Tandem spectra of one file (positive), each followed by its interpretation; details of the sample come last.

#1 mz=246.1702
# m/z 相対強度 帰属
1 246.171 100 C12H24NO4+ precursor
2 85.029 18 C4H5O2+
3 187.097 11 C9H15O4+
4 180.983 3
5 184.976 3
6 208.070 2
7 188.096 2
8 173.998 2
9 241.105 2
10 155.978 2
11 203.999 2
12 219.037 2
13 228.078 2
14 79.024 2
15 227.976 2
16 124.091 2
17 132.102 2 C6H14NO2+
18 210.920 2
19 105.035 2
20 165.166 2
21 196.938 2
22 242.090 2
ID: The ion is C12H24NO4+. Estimated probability 0.97. RT = 2.0 min

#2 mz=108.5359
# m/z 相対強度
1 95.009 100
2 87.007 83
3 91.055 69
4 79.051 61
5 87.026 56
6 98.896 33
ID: Not annotated. RT = 2.2 min

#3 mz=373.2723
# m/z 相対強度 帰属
1 355.263 100 C24H35O2+
2 373.271 75 C24H37O3+ precursor
3 337.251 19 C24H33O+
4 147.115 12
5 161.135 9
6 159.114 9
7 338.255 8
8 356.273 7
9 199.152 7
10 148.120 6
11 133.102 6
12 345.281 6 C23H37O2+
13 173.133 6 C13H17+
14 207.142 6
15 353.214 5
16 274.010 5
17 334.946 5
18 339.182 5
19 183.141 4
20 144.988 4
21 235.935 4
22 208.011 4
ID: The ion is C24H37O3+. Likely class: Steroids and steroid derivatives. Estimated probability 1.00. RT = 2.9 min

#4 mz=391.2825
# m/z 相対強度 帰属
1 373.270 100 C24H37O3+
2 355.261 64 C24H35O2+
3 337.255 16 C24H33O+
4 161.134 15
5 356.262 14
6 147.116 13 C11H15+
7 133.098 12
8 193.124 11
9 271.046 11
10 371.259 10
11 149.128 10
12 391.287 10 C24H39O4+ precursor
13 374.280 10
14 225.161 9
15 135.117 8 C10H15+
16 173.136 8
17 163.149 7 C12H19+
18 241.185 7
19 268.139 7
20 175.148 7 C13H19+
21 322.087 7
22 172.126 7
ID: The ion is C24H39O4+. Likely class: Steroids and steroid derivatives. Estimated probability 0.99. RT = 2.9 min

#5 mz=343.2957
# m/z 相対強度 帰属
1 240.232 100 C15H30NO+
2 298.150 12
3 199.029 10
4 241.209 10
5 241.236 10
6 325.324 9
7 237.026 7
8 149.130 7
9 268.160 7
10 158.019 6
11 147.115 6
12 293.162 6
13 298.092 6
14 193.986 5
15 323.995 5
16 144.102 5 C7H14NO2+
17 341.292 5
18 121.102 5 C9H13+
19 161.006 5
20 320.961 4
21 335.231 4
22 223.071 4
ID: The ion is C19H39N2O3+. Estimated probability 0.95. RT = 3.1 min

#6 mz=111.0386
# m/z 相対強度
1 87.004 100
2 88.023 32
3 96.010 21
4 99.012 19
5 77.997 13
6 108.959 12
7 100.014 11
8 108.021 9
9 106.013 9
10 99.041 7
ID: No annotation. RT = 3.2 min

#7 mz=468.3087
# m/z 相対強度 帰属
1 468.307 100 C22H47NO7P+ precursor
2 184.074 56 C5H15NO4P+
3 104.107 15 C5H14NO+
4 285.246 13
5 450.294 7 C22H45NO6P+
6 313.120 6
7 125.003 5
8 86.100 5
9 428.786 5
10 274.890 4
11 453.373 4
12 286.192 4
13 322.279 4
14 364.070 4
15 388.656 4
16 385.082 4
17 466.273 4
18 154.945 4
19 439.836 4
20 186.163 4
21 272.807 4
22 345.977 4
ID: The ion is C22H47NO7P+. Estimated probability 1.00. RT = 3.7 min

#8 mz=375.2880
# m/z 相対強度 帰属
1 357.278 100 C24H37O2+
2 358.278 33
3 339.266 11 C24H35O+
4 161.130 10
5 175.146 8 C13H19+
6 375.291 8 C24H39O3+ precursor
7 263.201 8 C17H27O2+
8 135.120 7
9 81.068 6
10 177.129 6
11 235.169 6 C15H23O2+
12 170.110 5
13 244.206 5
14 229.168 5
15 243.230 5 C15H31O2+
16 334.023 5
17 149.129 4
18 322.253 4
19 149.092 4
20 203.181 4
21 231.172 4
22 247.165 4
ID: The ion is C24H39O3+. Likely class: Steroids and steroid derivatives. Estimated probability 1.00. RT = 3.9 min

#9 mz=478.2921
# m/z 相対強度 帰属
1 337.270 100
2 478.291 90 C23H45NO7P+ precursor
3 338.276 29
4 306.281 27 C20H36NO+
5 460.284 25 C23H43NO6P+
6 327.789 18
7 337.230 14
8 459.529 14
9 263.974 14
10 135.088 14
11 440.853 14
12 441.865 12
13 460.205 12
14 335.010 12
15 475.258 12
16 195.961 12
17 157.011 11
18 367.098 11
19 392.454 11
20 329.948 10
21 205.191 10
22 473.037 10
ID: [M+H]+ of LPE 18:2, C23H44NO7P (rule-based lipid annotation). RT = 4.2 min

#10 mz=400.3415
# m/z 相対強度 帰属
1 400.342 100 C23H46NO4+ precursor
2 85.028 25 C4H5O2+
3 341.269 10 C20H37O4+
4 123.990 5
5 140.149 3
6 80.025 3
7 86.030 3
8 233.109 3
9 277.207 3
10 85.101 3 C6H13+
11 134.081 3 C5H12NO3+
12 256.919 3
13 380.335 3
14 194.986 3
15 137.135 3
16 282.879 3
17 346.223 3
18 390.756 3
19 359.124 2
20 188.918 2
21 245.097 2
22 319.203 2
ID: The ion is C23H46NO4+. Likely class: Fatty Acyls. Estimated probability 0.99. RT = 4.9 min

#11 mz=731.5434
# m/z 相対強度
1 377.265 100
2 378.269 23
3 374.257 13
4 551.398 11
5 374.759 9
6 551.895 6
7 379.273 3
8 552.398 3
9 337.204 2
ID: The ion is C42H76NaO8+. Estimated probability 0.99. RT = 6.3 min

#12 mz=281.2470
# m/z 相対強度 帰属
1 263.235 100 C18H31O+
2 245.226 49 C18H29+
3 281.250 43 C18H33O2+ precursor
4 111.118 36 C8H15+
5 179.142 33 C12H19O+
6 83.085 28 C6H11+
7 125.134 27
8 97.098 24
9 135.117 22 C10H15+
10 161.133 20
11 207.178 16
12 98.108 14
13 149.132 14 C11H17+
14 175.150 14
15 197.151 13
16 95.084 13
17 109.101 12 C8H13+
18 147.111 11
19 264.237 11
20 199.169 11 C12H23O2+
21 121.100 11 C9H13+
22 123.120 11
ID: The ion is C18H33O2+. Likely class: Fatty Acyls. Estimated probability 1.00. RT = 7.2 min

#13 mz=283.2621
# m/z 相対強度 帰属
1 265.251 100 C18H33O+
2 283.265 78 C18H35O2+ precursor
3 247.239 63 C18H31+
4 143.106 51 C8H15O2+
5 139.111 33 C9H15O+
6 248.245 32
7 95.087 29
8 171.139 28 C10H19O2+
9 266.251 27
10 153.128 25 C10H17O+
11 177.164 24
12 181.157 23 C12H21O+
13 195.172 21
14 167.143 21 C11H19O+
15 129.092 20 C7H13O2+
16 168.149 20
17 213.186 20 C13H25O2+
18 157.122 19 C9H17O2+
19 121.100 19 C9H13+
20 109.100 18 C8H13+
21 163.146 16
22 111.076 15
ID: The ion is C18H35O2+. May be an in-source fragment. Estimated probability 1.00. RT = 8.1 min

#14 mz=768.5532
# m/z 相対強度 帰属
1 627.534 100 C41H71O4+
2 768.556 41 C43H79NO8P+ precursor
3 184.072 32 C5H15NO4P+
4 628.529 32 C40H70NO4+
5 341.302 24 C21H41O3+
6 629.537 11
7 185.077 8
8 625.516 6
9 766.551 6
10 310.308 6 C20H40NO+
11 330.276 6
12 195.002 5
13 598.502 5
14 626.529 5 C37H73NO4P+
15 766.498 4
16 342.315 4 C24H40N+
17 125.002 4
18 117.071 4
19 365.116 4
20 341.025 4
21 149.132 4
22 751.440 4
ID: The ion is C43H79NO8P+. Likely class: Glycerophospholipids. Estimated probability 0.97. RT = 8.9 min

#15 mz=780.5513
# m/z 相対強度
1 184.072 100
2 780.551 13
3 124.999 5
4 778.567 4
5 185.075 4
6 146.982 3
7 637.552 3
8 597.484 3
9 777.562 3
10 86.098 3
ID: The ion is C42H80NNaO8P+. Likely class: Glycerophospholipids. Another ion of the same compound would help confirm this. Estimated probability 0.97. RT = 10.3 min

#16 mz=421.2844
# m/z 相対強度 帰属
1 421.284 100 C27H37N2O2+ precursor
2 251.081 98 C15H11N2O2+
3 350.199 29
4 308.152 16
5 252.085 15
6 223.087 12 C14H11N2O+
7 309.160 12 C19H21N2O2+
8 321.162 5
9 223.064 5
10 196.077 4
11 238.072 3
12 351.204 3
13 239.083 3
14 197.076 3
15 352.200 2
16 253.083 2
ID: Ion C27H37N2O2+, likely [M+H]+ of C27H36N2O2; structure open. Likely class: Anthracenes. Estimated probability 0.96. RT = 10.4 min.
Structure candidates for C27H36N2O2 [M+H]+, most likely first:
0.10 1-(2-ethylhexylamino)-4-(pentylamino)anthracene-9,10-dione, CCCCCNc1ccc(NCC(CC)CCCC)c2c1C(=O)c1ccccc1C2=O
0.09 CCCCCCCCNc1ccc(NCCCCC)c2c1C(=O)c1ccccc1C2=O (in silico)
0.09 CCCCC(CC)CNc1ccc(NCCC(C)C)c2c1C(=O)c1ccccc1C2=O
0.72 something else

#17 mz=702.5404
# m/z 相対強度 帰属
1 339.288 100 C21H39O3+
2 184.073 57 C5H15NO4P+
3 702.542 34 C39H77NO7P+ precursor
4 364.256 31
5 561.521 15 C37H69O3+
6 340.295 15
7 266.281 13
8 371.096 11
9 279.273 10
10 299.063 10
11 308.299 9
12 462.299 8 C23H45NO6P+
13 95.087 7 C7H11+
14 266.999 7
15 337.274 7 C21H37O3+
16 700.549 6
17 698.959 6
18 313.262 6
19 359.036 6
20 79.053 5 C6H7+
21 285.006 5
22 315.301 5
ID: The ion is C39H77NO7P+. Likely class: Glycerophospholipids. Estimated probability 1.00. RT = 10.5 min

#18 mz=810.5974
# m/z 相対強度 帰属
1 184.073 100 C5H15NO4P+
2 810.600 25 C46H85NO8P+ precursor
3 627.534 18 C41H71O4+
4 808.581 15
5 629.543 11
6 207.997 10
7 807.571 6
8 628.533 4
9 146.981 4
10 185.077 3
11 341.304 3
12 605.556 3
13 125.000 2
14 751.524 2
ID: Ion C46H85NO8P+, likely [M+H]+ of C46H84NO8P; structure open. Likely class: Glycerophospholipids. Estimated probability 0.93. RT = 10.8 min

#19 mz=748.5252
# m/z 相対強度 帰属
1 184.073 100 C5H15NO4P+
2 361.274 29 C23H37O3+
3 748.534 22 C43H75NO7P+ precursor
4 746.597 20
5 604.542 19 C42H70NO+
6 603.539 13
7 605.548 10 C39H73O4+
8 745.570 9
9 746.514 9
10 606.560 8 C42H72NO+
11 388.261 8
12 362.275 6
13 611.543 6 C41H71O3+
14 121.098 6
15 607.504 5
16 389.258 5
17 745.509 4
18 484.278 4 C25H43NO6P+
19 577.521 4
20 147.120 4
21 120.964 3
22 279.267 3
ID: Best ion formula, uncertain: C43H75NO7P+. Likely class: Glycerophospholipids. Estimated probability 0.75. RT = 11.1 min

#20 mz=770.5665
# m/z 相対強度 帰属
1 184.073 100 C5H15NO4P+
2 627.533 54 C41H71O4+
3 629.555 47
4 768.559 43
5 628.542 30 C37H75NO4P+
6 341.305 28 C21H41O3+
7 770.565 17 C43H81NO8P+ precursor
8 630.558 12
9 185.079 9 C9H13O4+
10 766.544 9
11 631.558 8
12 310.309 7 C20H40NO+
13 146.981 6
14 767.475 5
15 767.529 5
16 767.566 4
17 342.313 4
18 633.591 4
19 339.293 4
20 732.501 3
21 145.101 3
22 194.995 3
ID: The ion is C43H81NO8P+. Likely class: Glycerophospholipids. Estimated probability 0.95. RT = 11.1 min

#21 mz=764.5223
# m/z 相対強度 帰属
1 623.502 100 C41H67O4+
2 764.522 75 C43H75NO8P+ precursor
3 184.072 60 C5H15NO4P+
4 624.504 37
5 762.603 21
6 627.533 14 C41H71O4+
7 625.511 13
8 761.572 6
9 185.077 6
10 577.516 5 C37H69O4+
11 628.544 5
12 354.276 4
13 239.237 3
14 131.084 3
15 600.558 3
16 341.303 3
17 623.415 3
18 760.581 3
19 313.275 3
20 157.100 2
21 119.086 2
22 201.163 2
ID: The ion is C43H75NO8P+. Likely class: Glycerophospholipids. Estimated probability 0.99. RT = 11.1 min

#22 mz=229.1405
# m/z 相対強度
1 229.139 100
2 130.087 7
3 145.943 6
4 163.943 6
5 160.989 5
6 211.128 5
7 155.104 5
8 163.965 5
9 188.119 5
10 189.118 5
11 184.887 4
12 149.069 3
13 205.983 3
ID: Unassigned. RT = 11.3 min

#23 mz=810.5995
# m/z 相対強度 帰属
1 184.073 100
2 810.601 16 C44H86NNaO8P+ precursor
3 207.998 10 C3H8NNaO6P+
4 185.077 8
5 627.533 8
6 629.545 6
7 807.575 5
8 341.304 5 C21H41O3+
9 628.536 4 C35H76NNaO4P+
10 605.548 3
11 808.586 3
12 751.529 2
13 86.096 2
ID: The ion is C44H86NNaO8P+. Likely class: Glycerophospholipids. Estimated probability 0.95. RT = 11.5 min

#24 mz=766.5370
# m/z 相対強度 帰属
1 766.538 100 C43H77NO8P+ precursor
2 625.520 98 C41H69O4+
3 184.072 86 C5H15NO4P+
4 623.504 59
5 626.527 51 C37H73NO4P+
6 627.529 49
7 764.525 45
8 624.504 15
9 135.114 15
10 763.609 15
11 164.008 15
12 629.542 14
13 628.538 14
14 727.468 14
15 763.508 13
16 339.285 12
17 630.564 9
18 577.518 9 C37H69O4+
19 762.508 8
20 185.078 8
21 330.281 8 C22H36NO+
22 764.601 8
ID: The ion is C43H77NO8P+. Likely class: Glycerophospholipids. Estimated probability 0.95. RT = 11.6 min

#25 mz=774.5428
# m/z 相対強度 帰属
1 774.541 100 C45H77NO7P+ precursor
2 385.272 92
3 184.072 89 C5H15NO4P+
4 771.514 51
5 633.526 30 C43H69O3+
6 772.586 29
7 390.280 25 C27H36NO+
8 131.086 23 C10H11+
9 386.278 23
10 120.964 20
11 770.500 20
12 772.531 19
13 630.545 19 C40H72NO4+
14 630.496 17
15 185.071 15
16 454.296 14 C28H40NO4+
17 164.007 13
18 305.283 13 C21H37O+
19 183.113 12 C7H20O3P+
20 728.484 12
21 391.289 11
22 395.020 11
ID: The ion is C45H77NO7P+. Likely class: Glycerophospholipids. Estimated probability 0.97. RT = 11.7 min

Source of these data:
Acquired on: maXis
Run type: pooled QC
Project: CalTech murine model autism study
MassIVE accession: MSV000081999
